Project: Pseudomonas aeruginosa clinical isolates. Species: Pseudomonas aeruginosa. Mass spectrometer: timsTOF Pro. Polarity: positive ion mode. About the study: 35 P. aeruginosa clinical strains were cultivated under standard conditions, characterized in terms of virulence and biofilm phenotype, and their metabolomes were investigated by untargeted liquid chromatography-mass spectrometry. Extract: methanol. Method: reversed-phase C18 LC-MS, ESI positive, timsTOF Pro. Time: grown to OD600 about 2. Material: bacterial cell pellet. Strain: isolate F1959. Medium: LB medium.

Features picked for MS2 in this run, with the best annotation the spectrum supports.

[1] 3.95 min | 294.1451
120.0806|1.000 [C8H10N+ (loss of C6H10N2O4)] 130.0498|0.357 [C5H8NO3+ (loss of C9H12N2O)] 147.0765|0.352 [C5H11N2O3+ (loss of C9H9NO)]
103.0545|0.295 84.0439|0.280 [C4H6NO+] 93.0700|0.105
104.0572|0.082 131.0504|0.078 121.0851|0.075
148.0798|0.069
Annotation: Formula C14H19N3O4, ion [M+H]+. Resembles Phe-Gln (NC(=O)CCC(NC(=O)C(N)Cc1ccccc1)C(=O)O) but not peak for peak; possibly an isomer. Class: Organic acids and derivatives / Carboxylic acids and derivatives.

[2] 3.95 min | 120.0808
120.0809|1.000 [precursor] 103.0541|0.881 [C8H7+ (loss of NH3)] 78.9838|0.304
77.0383|0.148 [C6H5+ (loss of C2H5N)] 91.0536|0.124 [C7H7+ (loss of CH3N)] 93.0702|0.103 [C7H9+ (loss of HCN)]
104.0584|0.083 51.0220|0.079 [C4H3+ (loss of C4H7N)] 65.0381|0.072 [C5H5+ (loss of C3H5N)]
105.0448|0.050
Annotation: Composition C8H10N+; not identified further. May be an in-source fragment. (p = 1.00)

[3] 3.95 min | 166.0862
120.0809|1.000 [C8H10N+ phenylalanine immonium] 103.0545|0.247 [C8H7+ (loss of CH5NO2)] 77.0379|0.193 [C6H5+ phenyl]
121.0847|0.084 91.0540|0.072 [C7H7+ benzyl/tropylium] 105.0447|0.068
107.0496|0.044 [C7H7O+ (loss of C2H5NO)]
Annotation: Phenylalanine, NC(Cc1ccccc1)C(=O)O; C9H11NO2, [M+H]+. No standard was run. Class: Carboxylic acids and derivatives. (p = 0.94).
Ranked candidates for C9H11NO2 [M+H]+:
- Phenylalanine, NC(Cc1ccccc1)C(=O)O (0.94)
- something else (0.06)

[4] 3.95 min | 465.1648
175.0905|1.000 [C7H15N2OS+] 127.0866|0.979 [C6H11N2O+] 245.0767|0.896 [C9H13N2O6+]
84.0440|0.515 [C4H6NO+] 203.0853|0.402 61.0101|0.315 [C2H5S+]
134.0454|0.262 [C4H8NO4+] 263.0877|0.214 [C9H15N2O7+] 104.0531|0.208 [C4H10NS+]
82.0651|0.188 [C5H8N+]
Annotation: Ion C17H29N4O9S+, likely [M+H]+ of C17H28N4O9S; structure open. Class: Polypeptides. (p = 0.95).
Ranked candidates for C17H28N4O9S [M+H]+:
- CSCCC(NC(=O)C(C)N)C(=O)NC(CCC(=O)O)C(=O)NC(CC(=O)O)C(=O)O (in silico) (0.18)
- something else (0.82)

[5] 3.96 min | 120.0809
120.0808|1.000 [precursor] 103.0541|0.827 [C8H7+ (loss of NH3)] 78.9838|0.210
93.0700|0.165 [C7H9+ (loss of HCN)] 91.0546|0.137 [C7H7+ (loss of CH3N)] 104.0580|0.080
77.0378|0.071 [C6H5+ (loss of C2H5N)] 105.0446|0.063 51.0232|0.035 [C4H3+ (loss of C4H7N)]
Annotation: Composition C8H10N+; not identified further. May be an in-source fragment. (p = 1.00)

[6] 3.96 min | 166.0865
120.0809|1.000 [C8H10N+ phenylalanine immonium] 103.0544|0.237 [C8H7+ (loss of CH5NO2)] 77.0378|0.181 [C6H5+ phenyl]
105.0448|0.082 121.0844|0.071 91.0544|0.048 [C7H7+ benzyl/tropylium]
107.0498|0.048 [C7H7O+ (loss of C2H5NO)] 79.0534|0.042 [C6H7+ (loss of C3H5NO2)]
Annotation: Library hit: Phenylalanine; C9H11NO2; [M+H]+; C(N)(Cc1ccccc1)C(=O)O. Class: Organic acids and derivatives / Carboxylic acids and derivatives.

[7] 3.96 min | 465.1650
175.0903|1.000 [C7H15N2OS+] 245.0767|0.604 [C9H13N2O6+] 127.0867|0.578 [C6H11N2O+]
82.0645|0.310 [C5H8N+] 203.0845|0.308 [C8H15N2O2S+] 84.0442|0.300 [C4H6NO+]
61.0101|0.280 [C2H5S+] 134.0450|0.252 [C4H8NO4+] 56.0491|0.223 [C3H6N+]
104.0530|0.217 [C4H10NS+]
Annotation: Ion C17H29N4O9S+, likely [M+H]+ of C17H28N4O9S; structure open. Class: Polypeptides. (p = 0.98).
Ranked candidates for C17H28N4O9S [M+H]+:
- CSCCC(NC(=O)C(C)N)C(=O)NC(CCC(=O)O)C(=O)NC(CC(=O)O)C(=O)O (in silico) (0.17)
- something else (0.83)

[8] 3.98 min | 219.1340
60.0438|1.000 [C2H6NO+ (loss of C7H13NO3)] 86.0960|0.623 [C5H12N+ (loss of C4H7NO4)] 132.1025|0.567 [C6H14NO2+ (loss of C3H5NO2)]
173.1292|0.083 [C8H17N2O2+ (loss of CH2O2)] 87.0990|0.041 70.0272|0.031
Annotation: [M+H]+ of Serylleucine (C9H18N2O4); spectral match. N(C(=O)C(N)CO)C(CC(C)C)C(=O)O A positional isomer or stereoisomer could give the same spectrum. Belongs to Carboxylic acids and derivatives.

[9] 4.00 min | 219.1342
60.0438|1.000 [C2H6NO+ (loss of C7H13NO3)] 86.0960|0.552 [C5H12N+ (loss of C4H7NO4)] 132.1021|0.421 [C6H14NO2+ (loss of C3H5NO2)]
173.1288|0.102 [C8H17N2O2+ (loss of CH2O2)] 87.0988|0.060
Annotation: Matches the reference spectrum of Serylleucine. Formula C9H18N2O4, ion [M+H]+, structure CC(C)CC(NC(=O)C(N)CO)C(=O)O. No standard was run, so an isomer is possible. Compound class: Carboxylic acids and derivatives.

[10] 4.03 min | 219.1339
60.0440|1.000 [C2H6NO+ (loss of C7H13NO3)] 86.0960|0.662 [C5H12N+ (loss of C4H7NO4)] 132.1017|0.391 [C6H14NO2+ (loss of C3H5NO2)]
133.1056|0.098 173.1269|0.077 87.0977|0.051
128.1078|0.040 [C7H14NO+ (loss of C2H5NO3)] 172.0974|0.040 [C8H14NO3+ (loss of CH5NO)] 79.0204|0.036
Annotation: Level 2: Serylleucine | C9H18N2O4 | [M+H]+ | CC(C)CC(NC(=O)C(N)CO)C(=O)O A positional isomer or stereoisomer could give the same spectrum. Belongs to Organic acids and derivatives / Carboxylic acids and derivatives.

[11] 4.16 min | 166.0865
120.0809|1.000 [C8H10N+ (loss of CH2O2)] 103.0545|0.229 [C8H7+ (loss of CH5NO2)] 77.0381|0.206 [C6H5+ (loss of C3H7NO2)]
105.0457|0.097 91.0540|0.081 [C7H7+ (loss of C2H5NO2)] 121.0854|0.060
84.9586|0.042 104.0583|0.034
Annotation: Composition C9H12NO2+; not identified further. Class: Carboxylic acids and derivatives. (p = 1.00)

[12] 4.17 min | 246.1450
141.1020|1.000 [C7H13N2O+ (loss of C3H7NO3)] 166.0864|0.812 [C9H12NO2+ (loss of CH8N2O2)] 87.0550|0.576 [C3H7N2O+ (loss of C7H13NO3)]
86.0966|0.360 [C5H12N+ (loss of C5H8N2O4)] 212.0927|0.243 113.1083|0.220 [C6H13N2+ (loss of C4H7NO4)]
187.1084|0.197 [C8H15N2O3+ (loss of C2H5NO)] 110.0237|0.171 [C5H4NO2+ (loss of C5H16N2O2)] 82.0282|0.146 [C4H4NO+ (loss of C6H16N2O3)]
120.0818|0.134 [C8H10N+ (loss of C2H10N2O4)]
Annotation: Ion C10H20N3O4+, likely [M+H]+ of C10H19N3O4; structure open. Class: Carboxylic acids and derivatives. (p = 0.94).
Ranked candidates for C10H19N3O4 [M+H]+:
- Asparaginyl-Isoleucine, CCC(C)C(NC(=O)C(N)CC(N)=O)C(=O)O (0.08)
- Asn-Leu, CC(C)CC(NC(=O)C(N)CC(N)=O)C(=O)O (0.06)
- something else (0.86)

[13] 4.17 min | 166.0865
120.0807|1.000 [C8H10N+ (loss of CH2O2)] 77.0386|0.226 [C6H5+ (loss of C3H7NO2)] 103.0545|0.212 [C8H7+ (loss of CH5NO2)]
91.0539|0.102 [C7H7+ (loss of C2H5NO2)] 121.0851|0.066 105.0451|0.065
102.0463|0.040 79.0531|0.035
Annotation: Composition C9H12NO2+; not identified further. Class: Carboxylic acids and derivatives. (p = 1.00)

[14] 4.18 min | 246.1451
166.0865|1.000 [C9H12NO2+ (loss of CH8N2O2)] 87.0547|0.970 [C3H7N2O+ (loss of C7H13NO3)] 141.1028|0.889 [C7H13N2O+ (loss of C3H7NO3)]
86.0961|0.599 [C5H12N+ (loss of C5H8N2O4)] 110.0236|0.597 [C5H4NO2+ (loss of C5H16N2O2)] 212.0928|0.490
187.1078|0.449 [C8H15N2O3+ (loss of C2H5NO)] 70.0278|0.407 [C3H4NO+ (loss of C7H16N2O3)] 69.0692|0.268 [C5H9+ (loss of C5H11N3O4)]
124.0393|0.248 [C6H6NO2+ (loss of C4H14N2O2)]
Annotation: Ion C10H20N3O4+, likely [M+H]+ of C10H19N3O4; structure open. Class: Carboxylic acids and derivatives. (p = 0.95).
Ranked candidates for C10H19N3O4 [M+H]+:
- Asparaginyl-Isoleucine, CCC(C)C(NC(=O)C(N)CC(N)=O)C(=O)O (0.08)
- Asn-Leu, CC(C)CC(NC(=O)C(N)CC(N)=O)C(=O)O (0.06)
- something else (0.86)

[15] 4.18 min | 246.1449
141.1026|1.000 [C7H13N2O+ (loss of C3H7NO3)] 166.0863|0.757 [C9H12NO2+ (loss of CH8N2O2)] 87.0554|0.739 [C3H7N2O+ (loss of C7H13NO3)]
212.0915|0.376 110.0243|0.309 [C5H4NO2+ (loss of C5H16N2O2)] 187.1084|0.276 [C8H15N2O3+ (loss of C2H5NO)]
86.0964|0.262 [C5H12N+ (loss of C5H8N2O4)] 132.1017|0.225 [C6H14NO2+ (loss of C4H6N2O2)] 70.0276|0.153
69.0701|0.152 [C5H9+ (loss of C5H11N3O4)]
Annotation: Ion C10H20N3O4+, likely [M+H]+ of C10H19N3O4; structure open. Class: Carboxylic acids and derivatives. (p = 0.96).
Ranked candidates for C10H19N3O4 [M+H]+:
- Asparaginyl-Isoleucine, CCC(C)C(NC(=O)C(N)CC(N)=O)C(=O)O (0.18)
- Asn-Leu, CC(C)CC(NC(=O)C(N)CC(N)=O)C(=O)O (0.04)
- something else (0.78)

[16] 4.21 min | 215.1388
116.0707|1.000 [C5H10NO2+ (loss of C5H9NO)] 72.0801|0.494 [C4H10N+ valine immonium] 70.0647|0.317 [C4H8N+ pyrrolinium (proline/pyrrolidine immonium)]
86.0967|0.097 [C5H12N+ (loss of C5H7NO3)] 102.0546|0.061 55.0537|0.042 [C4H7+ (loss of C6H12N2O3)]
171.0889|0.035
Annotation: [M+H]+ of Valylproline (C10H18N2O3); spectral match. CC(C)C(N)C(=O)N1CCCC1C(=O)O. Compound class: Organic acids and derivatives / Carboxylic acids and derivatives.

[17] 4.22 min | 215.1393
116.0708|1.000 [C5H10NO2+ (loss of C5H9NO)] 72.0805|0.679 [C4H10N+ (loss of C6H9NO3)] 70.0644|0.308 [C4H8N+ (loss of C6H11NO3)]
86.0957|0.106 [C5H12N+ (loss of C5H7NO3)] 56.0493|0.082 55.0537|0.075 [C4H7+ (loss of C6H12N2O3)]
102.0544|0.065 117.0740|0.047 57.0576|0.040
Annotation: Level 3: C10H18N2O3 | [M+H]+ | Valylproline or isomer | O=C(C(N)C(C)C)N1CCCC1C(=O)O. Class: Carboxylic acids and derivatives.

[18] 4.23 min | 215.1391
116.0706|1.000 [C5H10NO2+ (loss of C5H9NO)] 72.0801|0.967 [C4H10N+ valine immonium] 70.0650|0.316 [C4H8N+ pyrrolinium (proline/pyrrolidine immonium)]
55.0538|0.120 [C4H7+ (loss of C6H12N2O3)] 117.0741|0.118 86.0964|0.082 [C5H12N+ (loss of C5H7NO3)]
61.0092|0.044 56.0485|0.042 129.1025|0.039 [C6H13N2O+ (loss of C4H6O2)]
215.1408|0.038 [precursor]
Annotation: Putatively Valylproline (C10H18N2O3, [M+H]+): CC(C)C(N)C(=O)N1CCCC1C(=O)O. Class: Organic acids and derivatives / Carboxylic acids and derivatives.

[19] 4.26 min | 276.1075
138.0551|1.000 [C7H8NO2+ (loss of C4H10O5)] 96.0443|0.328 [C5H6NO+ (loss of C6H12O6)] 144.0655|0.258 [C6H10NO3+ (loss of C5H8O4)]
126.0551|0.207 [C6H8NO2+ (loss of C5H10O5)] 139.0595|0.164 72.0805|0.142 [C4H10N+]
109.0292|0.104 [C6H5O2+ (loss of C5H13NO5)] 97.0281|0.102 [C5H5O2+ (loss of C6H13NO5)] 168.0664|0.086 [C8H10NO3+ (loss of C3H8O4)]
80.0480|0.076
Annotation: Composition C11H18NO7+; not identified further. Class: Organooxygen compounds. (p = 1.00)

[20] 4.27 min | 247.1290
86.0958|1.000 [C5H12N+ (loss of C5H7NO5)] 88.0393|0.498 [C3H6NO2+ (loss of C7H13NO3)] 132.1017|0.446 [C6H14NO2+ (loss of C4H5NO3)]
141.1020|0.396 [C7H13N2O+ (loss of C3H6O4)] 69.0690|0.177 [C5H9+ (loss of C5H10N2O5)] 156.1018|0.144 [C8H14NO2+ (loss of C2H5NO3)]
201.1238|0.142 [C9H17N2O3+ (loss of CH2O2)] 70.0283|0.130 [C3H4NO+ (loss of C7H15NO4)] 87.0548|0.125 [C3H7N2O+ (loss of C7H12O4)]
187.1070|0.124 [C8H15N2O3+ (loss of C2H4O2)]
Annotation: Level 3: C10H18N2O5 | [M+H]+ | aspartylleucine or isomer | O=C(O)C(CC(C)C)NC(=O)C(N)CC(=O)O. Compound class: Organic acids and derivatives > Carboxylic acids and derivatives.

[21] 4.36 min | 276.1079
138.0556|1.000 [C7H8NO2+ (loss of C4H10O5)] 168.0664|0.255 [C8H10NO3+ (loss of C3H8O4)] 144.0665|0.224 [C6H10NO3+ (loss of C5H8O4)]
126.0557|0.198 [C6H8NO2+ (loss of C5H10O5)] 216.9408|0.174 98.0595|0.141 [C5H8NO+ (loss of C6H10O6)]
81.0350|0.126 110.0717|0.126 58.0656|0.124 [C3H8N+]
96.0456|0.117
Annotation: Composition C11H18NO7+; not identified further. (p = 0.94).
Ranked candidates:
- N-Acetylmuramic Acid, CC(=O)NC1C(O)OC(CO)C(O)C1OC(C)C(=O)O as [M+H-H2O]+ (0.30)
- (5-acetamido-3,4,6-trihydroxyoxan-2-yl)methyl prop-2-enoate, C=CC(=O)OCC1OC(O)C(NC(C)=O)C(O)C1O as [M+H]+ (0.09)
- 2-Acetamido-4-O-(1-carboxyethyl)-2-deoxyglucose, CC(=O)NC1C(O)OC(CO)C(OC(C)C(=O)O)C1O as [M+H-H2O]+ (0.03)
- something else (0.58)

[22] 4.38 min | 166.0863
120.0808|1.000 [C8H10N+ phenylalanine immonium] 103.0548|0.245 [C8H7+ (loss of CH5NO2)] 77.0378|0.153 [C6H5+ phenyl]
105.0455|0.115 121.0845|0.093 107.0491|0.073 [C7H7O+ (loss of C2H5NO)]
84.9607|0.046 91.0554|0.040 53.0389|0.031
Annotation: [M+H]+, C9H11NO2, NC(Cc1ccccc1)C(=O)O, Phenylalanine [level 2]. Compound class: Organic acids and derivatives / Carboxylic acids and derivatives.

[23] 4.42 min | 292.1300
136.0763|1.000 [C8H10NO+ (loss of C6H8N2O3)] 84.0436|0.496 [C4H6NO+] 247.1073|0.412 [C13H15N2O3+ (loss of CH3NO)]
107.0501|0.409 [C7H7O+ (loss of C7H11N3O3)] 91.0537|0.395 [C7H7+] 119.0491|0.107 [C8H7O+ (loss of C6H11N3O3)]
70.0640|0.073 108.0525|0.070 202.0891|0.069
181.9195|0.058
Annotation: Composition C14H18N3O4+; not identified further. Class: Carboxylic acids and derivatives. (p = 1.00).
Ranked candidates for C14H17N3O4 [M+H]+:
- NC(=O)CCC1NC(=O)C(Cc2ccc(O)cc2)NC1=O (in silico) (0.12)
- something else (0.88)

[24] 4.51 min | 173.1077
173.1076|1.000 [precursor] 144.0683|0.240 [C9H8N2+•] 77.0387|0.152 [C6H5+ (loss of C5H8N2)]
130.0656|0.122 [C9H8N+ (loss of C2H5N)] 131.0634|0.104 86.9634|0.099
70.0643|0.086 [C4H8N+ (loss of C7H5N)] 130.9060|0.086 132.0036|0.086
104.0527|0.076
Annotation: Composition C11H13N2+; not identified further. (p = 0.99)

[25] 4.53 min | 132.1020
86.0958|1.000 [C5H12N+ (loss of CH2O2)] 55.0162|0.154 62.9803|0.129
88.9138|0.094 88.0129|0.091 90.9889|0.060
46.9951|0.044
Annotation: Ion C6H14NO2+, likely [M+H]+ of C6H13NO2; structure open. Class: Carboxylic acids and derivatives. (p = 0.98).
Ranked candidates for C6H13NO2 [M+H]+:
- Leucine, CC(C)CC(N)C(=O)O (0.26)
- Isoleucine, CCC(C)C(N)C(=O)O (0.03)
- something else (0.71)

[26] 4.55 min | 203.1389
86.0958|1.000 [C5H12N+ (loss of C4H7NO3)] 185.0712|0.523 132.1014|0.431 [C6H14NO2+ (loss of C3H5NO)]
77.0370|0.080 87.1001|0.051 130.0651|0.049
186.0758|0.045 157.1351|0.036 120.9518|0.034
103.0509|0.033
Annotation: Ion C9H19N2O3+, likely [M+H]+ of C9H18N2O3; structure open. Class: Carboxylic acids and derivatives. (p = 0.98).
Ranked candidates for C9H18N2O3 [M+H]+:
- Ala-Leu, CC(C)CC(NC(=O)C(C)N)C(=O)O (0.08)
- Ala-Ile, CCC(C)C(NC(=O)C(C)N)C(=O)O (0.05)
- something else (0.87)

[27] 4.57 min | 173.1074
173.1070|1.000 [precursor] 106.0650|0.252 [C7H8N+ (loss of C4H5N)] 91.0546|0.134 [C7H7+ (loss of C4H6N2)]
131.0600|0.131 [C8H7N2+ (loss of C3H6)] 89.0380|0.111 [C7H5+ (loss of C4H8N2)] 116.0471|0.105
117.0572|0.102 [C8H7N+•] 107.0153|0.098 128.0493|0.079 [C9H6N+ (loss of C2H7N)]
129.0438|0.072 [C8H5N2+ (loss of C3H8)]
Annotation: Composition C11H13N2+; not identified further. (p = 0.95)

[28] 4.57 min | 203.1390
86.0960|1.000 [C5H12N+ (loss of C4H7NO3)] 132.1022|0.472 [C6H14NO2+ (loss of C3H5NO)] 185.0713|0.469
77.0387|0.082 [C6H5+ (loss of C3H14N2O3)] 130.0641|0.067 82.0283|0.059 [C4H4NO+ (loss of C5H15NO2)]
167.0592|0.057 162.9884|0.041 70.0642|0.036
87.1000|0.036
Annotation: Ion C9H19N2O3+, likely [M+H]+ of C9H18N2O3; structure open. Class: Carboxylic acids and derivatives. (p = 0.98)

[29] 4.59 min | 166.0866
120.0812|1.000 [C8H10N+ phenylalanine immonium] 103.0551|0.214 [C8H7+ (loss of CH5NO2)] 77.0381|0.168 [C6H5+ phenyl]
91.0537|0.144 [C7H7+ benzyl/tropylium] 105.0463|0.065 121.0844|0.055
79.0540|0.048 [C6H7+ (loss of C3H5NO2)] 120.9537|0.038 138.9971|0.036
137.0954|0.035
Annotation: Phenylalanine, NC(Cc1ccccc1)C(=O)O; C9H11NO2, [M+H]+. No standard was run. Class: Carboxylic acids and derivatives. (p = 0.91).
Ranked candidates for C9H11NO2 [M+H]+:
- Phenylalanine, NC(Cc1ccccc1)C(=O)O (0.91)
- something else (0.09)

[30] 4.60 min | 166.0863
120.0807|1.000 [C8H10N+ (loss of CH2O2)] 103.0540|0.295 [C8H7+ (loss of CH5NO2)] 77.0382|0.180 [C6H5+ (loss of C3H7NO2)]
79.0532|0.115 91.0547|0.114 [C7H7+ (loss of C2H5NO2)] 107.0490|0.113 [C7H7O+ (loss of C2H5NO)]
84.9594|0.081 95.0460|0.076 122.0692|0.062
105.0425|0.060
Annotation: Ion C9H12NO2+, likely [M+H]+ of C9H11NO2; structure open. (p = 0.93).
Ranked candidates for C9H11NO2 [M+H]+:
- Phenylalanine, NC(Cc1ccccc1)C(=O)O (0.34)
- 3-amino-2-phenylpropanoic acid, NCC(C(=O)O)c1ccccc1 (0.04)
- something else (0.62)

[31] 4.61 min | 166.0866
120.0814|1.000 [C8H10N+ phenylalanine immonium] 103.0549|0.212 [C8H7+ (loss of CH5NO2)] 77.0384|0.154 [C6H5+ phenyl]
84.9593|0.114 105.0449|0.092 121.0858|0.063
91.0547|0.054 [C7H7+ benzyl/tropylium] 93.0764|0.035 119.0853|0.030
Annotation: Phenylalanine, NC(Cc1ccccc1)C(=O)O; C9H11NO2, [M+H]+. No standard was run. Class: Carboxylic acids and derivatives. (p = 0.91).
Ranked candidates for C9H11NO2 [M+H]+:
- Phenylalanine, NC(Cc1ccccc1)C(=O)O (0.91)
- something else (0.09)

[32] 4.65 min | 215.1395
72.0806|1.000 [C4H10N+ (loss of C6H9NO3)] 116.0713|0.972 [C5H10NO2+ (loss of C5H9NO)] 70.0647|0.278 [C4H8N+ (loss of C6H11NO3)]
55.0539|0.202 [C4H7+ (loss of C6H12N2O3)] 112.0870|0.075 84.0433|0.073
127.0858|0.073 [C6H11N2O+ (loss of C4H8O2)] 57.0574|0.065 178.9180|0.061
187.1112|0.051
Annotation: Level 3: C10H18N2O3 | [M+H]+ | Valylproline or isomer | CC(C)C(N)C(=O)N1CCCC1C(=O)O. Class: Organic acids and derivatives / Carboxylic acids and derivatives.

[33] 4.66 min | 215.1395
72.0803|1.000 [C4H10N+ valine immonium] 116.0704|0.889 [C5H10NO2+ (loss of C5H9NO)] 70.0644|0.581 [C4H8N+ pyrrolinium (proline/pyrrolidine immonium)]
57.0578|0.082 117.0735|0.077 73.0855|0.064
55.0537|0.062 [C4H7+ (loss of C6H12N2O3)] 120.0448|0.052 171.0818|0.048
114.0570|0.045
Annotation: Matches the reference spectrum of Valylproline. Formula C10H18N2O3, ion [M+H]+, structure C1CCC(C(=O)O)N1C(=O)C(N)C(C)C. No standard was run, so an isomer is possible. Class: Organic acids and derivatives > Carboxylic acids and derivatives.

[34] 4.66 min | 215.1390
116.0708|1.000 [C5H10NO2+ (loss of C5H9NO)] 72.0805|0.546 [C4H10N+ (loss of C6H9NO3)] 70.0644|0.442 [C4H8N+ (loss of C6H11NO3)]
55.0535|0.306 [C4H7+ (loss of C6H12N2O3)] 86.0964|0.098 [C5H12N+ (loss of C5H7NO3)] 71.0611|0.068
102.0558|0.063 186.9658|0.062 156.0650|0.058
136.1127|0.057
Annotation: C10H18N2O3, [M+H]+: Valylproline or an isomer (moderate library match). CC(C)C(N)C(=O)N1CCCC1C(=O)O. Compound class: Organic acids and derivatives / Carboxylic acids and derivatives.

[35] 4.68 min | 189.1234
86.0959|1.000 [C5H12N+ (loss of C3H5NO3)] 132.1022|0.264 [C6H14NO2+ (loss of C2H3NO)] 143.1180|0.053 [C7H15N2O+ (loss of CH2O2)]
87.0988|0.048
Annotation: Ion C8H17N2O3+, likely [M+H]+ of C8H16N2O3; structure open. Class: Carboxylic acids and derivatives. (p = 0.96).
Ranked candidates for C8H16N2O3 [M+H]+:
- Gly-Ile, CCC(C)C(NC(=O)CN)C(=O)O (0.11)
- Gly-Leu, CC(C)CC(NC(=O)CN)C(=O)O (0.11)
- something else (0.78)

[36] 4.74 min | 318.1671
86.0964|1.000 [C5H12N+] 143.1183|0.755 [C7H15N2O+ (loss of C6H9NO5)] 72.0798|0.470
102.0544|0.355 [C4H8NO2+] 75.0543|0.240 70.0636|0.230
84.0436|0.218 [C4H6NO+] 148.0610|0.142 [C5H10NO4+ (loss of C8H14N2O2)] 55.0551|0.120 [C4H7+]
103.0516|0.117
Annotation: Ion C13H24N3O6+, likely [M+H]+ of C13H23N3O6; structure open. Class: Polypeptides. (p = 0.95).
Ranked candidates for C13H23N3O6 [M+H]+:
- Gly-Ile-Glu, CCC(C)C(NC(=O)CN)C(=O)NC(CCC(=O)O)C(=O)O (0.44)
- something else (0.56)

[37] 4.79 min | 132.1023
86.0958|1.000 [C5H12N+ (loss of CH2O2)] 90.9894|0.128 80.9912|0.103
88.0142|0.086 84.9609|0.064 87.0998|0.064
Annotation: Ion C6H14NO2+, likely [M+H]+ of C6H13NO2; structure open. Class: Carboxylic acids and derivatives. (p = 0.96).
Ranked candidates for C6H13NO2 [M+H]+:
- Leucine, CC(C)CC(N)C(=O)O (0.30)
- Isoleucine, CCC(C)C(N)C(=O)O (0.07)
- something else (0.63)

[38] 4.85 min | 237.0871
146.0601|1.000 [C9H8NO+ (loss of C2H5NO3)] 136.0757|0.982 [C8H10NO+ (loss of C3H3NO3)] 70.0646|0.772 [C4H8N+ (loss of C7H5NO4)]
174.0549|0.682 [C10H8NO2+ (loss of CH5NO2)] 120.0437|0.539 [C7H6NO+ (loss of C4H7NO3)] 94.0647|0.378 [C6H8N+ (loss of C5H5NO4)]
91.0544|0.371 [C7H7+ (loss of C4H6N2O4)] 118.0652|0.312 [C8H8N+ (loss of C3H5NO4)] 192.0668|0.257
74.0223|0.245
Annotation: C11H12N2O4, [M+H]+: Formylkynurenine or an isomer (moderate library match). O=C(O)C(N)CC(=O)c1ccccc1NC=O. Class: Organic oxygen compounds > Organooxygen compounds.
